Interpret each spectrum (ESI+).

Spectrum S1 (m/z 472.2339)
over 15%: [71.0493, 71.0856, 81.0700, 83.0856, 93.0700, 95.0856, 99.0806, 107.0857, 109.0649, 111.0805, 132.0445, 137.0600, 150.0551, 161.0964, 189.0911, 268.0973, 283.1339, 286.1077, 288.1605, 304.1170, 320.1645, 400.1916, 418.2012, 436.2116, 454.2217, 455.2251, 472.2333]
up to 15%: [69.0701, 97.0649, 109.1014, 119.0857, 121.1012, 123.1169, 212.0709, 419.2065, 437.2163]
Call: Best ion formula, uncertain: C26H34NO7+. Estimated probability 0.76. It comes off at 5.2 min.

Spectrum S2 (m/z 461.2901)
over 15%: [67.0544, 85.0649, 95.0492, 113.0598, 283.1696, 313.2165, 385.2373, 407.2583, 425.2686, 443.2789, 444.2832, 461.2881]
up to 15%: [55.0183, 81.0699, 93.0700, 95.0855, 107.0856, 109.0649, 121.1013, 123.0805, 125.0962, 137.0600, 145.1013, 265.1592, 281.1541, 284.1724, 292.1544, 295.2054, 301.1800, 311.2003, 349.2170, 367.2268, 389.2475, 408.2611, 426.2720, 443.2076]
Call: Main product ions: 443.2789 C27H39O5+, 425.2686 C27H37O4+, 407.2583 C27H35O3+, 283.1696 C19H23O2+, 113.0598 C6H9O2+, 85.0649 C5H9O+. Ion formula C27H41O6+; adduct and structure open. Estimated probability 1.00. It comes off at 5.2 min.

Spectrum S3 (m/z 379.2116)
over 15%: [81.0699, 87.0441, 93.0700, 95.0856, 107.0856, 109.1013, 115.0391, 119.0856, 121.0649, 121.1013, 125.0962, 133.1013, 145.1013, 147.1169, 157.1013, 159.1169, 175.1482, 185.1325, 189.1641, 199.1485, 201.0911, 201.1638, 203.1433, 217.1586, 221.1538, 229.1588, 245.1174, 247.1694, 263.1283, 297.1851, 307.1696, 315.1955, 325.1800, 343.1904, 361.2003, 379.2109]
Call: Fragments: 343.1904 C21H27O4+, 221.1538 C14H21O2+, 119.0856 C9H11+. Ion formula C21H31O6+; adduct and structure open. Estimated probability 1.00. It comes off at 5.2 min.
Chance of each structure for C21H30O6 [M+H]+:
Tricycloalterfurene F, CC(=CC1CC2(C)OC3=C(CC2O1)C(=O)C(O)CC3)CCCC(C)C(=O)O, p=0.07
Tricycloalterfurene E, CC(=CC1CC2(C)OC3=C(CC2O1)C(=O)CCC3O)CCCC(C)C(=O)O, p=0.03
none of these, p=0.90

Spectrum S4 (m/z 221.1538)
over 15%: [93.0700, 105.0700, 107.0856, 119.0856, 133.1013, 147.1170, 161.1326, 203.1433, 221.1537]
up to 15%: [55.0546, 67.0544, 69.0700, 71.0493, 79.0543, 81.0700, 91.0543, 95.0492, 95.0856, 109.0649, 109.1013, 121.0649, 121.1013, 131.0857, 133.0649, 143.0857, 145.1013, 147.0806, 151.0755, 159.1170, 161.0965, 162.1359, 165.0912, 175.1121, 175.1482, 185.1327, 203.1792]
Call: Assigned ions: 161.1326 C12H17+, 119.0856 C9H11+. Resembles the [M+H-H2O]+ spectrum of Walleminone (C=C1CC(O)C(O)C(C)C(=O)CC2C1CC2(C)C, m/z 235.1693); the precursor differs by -CH2. That gives C14H21O2+. The link is tentative. Co-elutes with S3, which gives this ion as a fragment: possibly formed in the source. It comes off at 5.2 min.

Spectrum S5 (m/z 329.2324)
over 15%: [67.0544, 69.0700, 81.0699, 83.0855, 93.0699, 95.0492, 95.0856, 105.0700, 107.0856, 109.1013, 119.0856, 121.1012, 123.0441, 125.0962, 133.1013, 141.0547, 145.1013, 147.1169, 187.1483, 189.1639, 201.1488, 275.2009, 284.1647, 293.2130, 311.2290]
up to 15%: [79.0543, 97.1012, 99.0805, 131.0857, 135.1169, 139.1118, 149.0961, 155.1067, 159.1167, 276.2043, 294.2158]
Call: Peaks explained: 275.2009 C18H27O2+, 109.1013 C8H13+. Ion formula C18H33O5+; adduct and structure open. Estimated probability 1.00. It comes off at 5.2 min.

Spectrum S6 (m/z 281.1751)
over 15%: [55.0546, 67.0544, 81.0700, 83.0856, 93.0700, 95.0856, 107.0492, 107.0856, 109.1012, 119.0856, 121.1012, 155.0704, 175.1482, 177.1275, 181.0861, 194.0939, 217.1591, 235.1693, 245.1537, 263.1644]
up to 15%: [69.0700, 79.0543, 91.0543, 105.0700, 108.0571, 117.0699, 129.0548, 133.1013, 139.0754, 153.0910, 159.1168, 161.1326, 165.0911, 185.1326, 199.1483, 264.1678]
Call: Peaks explained: 263.1644 C16H23O3+, 107.0492 C7H7O+, 81.0700 C6H9+. Ion formula C16H25O4+; adduct and structure open. Estimated probability 1.00. It comes off at 5.3 min.

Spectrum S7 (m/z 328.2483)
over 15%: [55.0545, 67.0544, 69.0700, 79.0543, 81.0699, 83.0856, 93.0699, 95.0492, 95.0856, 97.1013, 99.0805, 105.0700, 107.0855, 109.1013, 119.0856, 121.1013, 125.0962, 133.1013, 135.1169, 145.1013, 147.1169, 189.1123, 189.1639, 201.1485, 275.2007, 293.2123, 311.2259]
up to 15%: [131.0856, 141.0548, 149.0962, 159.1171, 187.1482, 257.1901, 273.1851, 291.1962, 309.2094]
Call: Fragments: 293.2123 C18H29O3+, 275.2007 C18H27O2+, 109.1013 C8H13+. C18H34NO4+; most likely C18H30O4 as [M+NH4]+. No structure assigned. Estimated probability 0.94. It comes off at 5.3 min.

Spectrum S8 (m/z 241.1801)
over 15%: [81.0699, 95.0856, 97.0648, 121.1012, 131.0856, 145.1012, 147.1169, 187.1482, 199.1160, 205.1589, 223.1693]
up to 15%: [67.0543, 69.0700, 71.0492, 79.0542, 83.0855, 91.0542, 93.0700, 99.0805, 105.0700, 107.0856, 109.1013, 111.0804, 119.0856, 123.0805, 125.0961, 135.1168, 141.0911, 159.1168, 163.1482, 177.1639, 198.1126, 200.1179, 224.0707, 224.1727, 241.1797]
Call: Main product ions: 223.1693 C14H23O2+, 187.1482 C14H19+, 147.1169 C11H15+. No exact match. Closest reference: FA 18:2;O ([M+H]+ 297.2424), shifted by -56.0626 (-C4H8). Formula C14H24O3, [M+H]+. The formula is firmer than the structure. It comes off at 5.3 min.

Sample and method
Organism or sample type: Alternaria
Instrument: Q Exactive
Study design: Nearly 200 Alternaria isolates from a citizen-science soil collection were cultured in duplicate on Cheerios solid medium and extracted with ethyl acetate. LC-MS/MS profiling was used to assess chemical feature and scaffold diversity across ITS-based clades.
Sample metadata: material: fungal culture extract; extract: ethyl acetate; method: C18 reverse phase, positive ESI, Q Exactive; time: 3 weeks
Project: Chemical and Genetic Fungal Diversity
Keywords: LCMS, ALTERNARIA
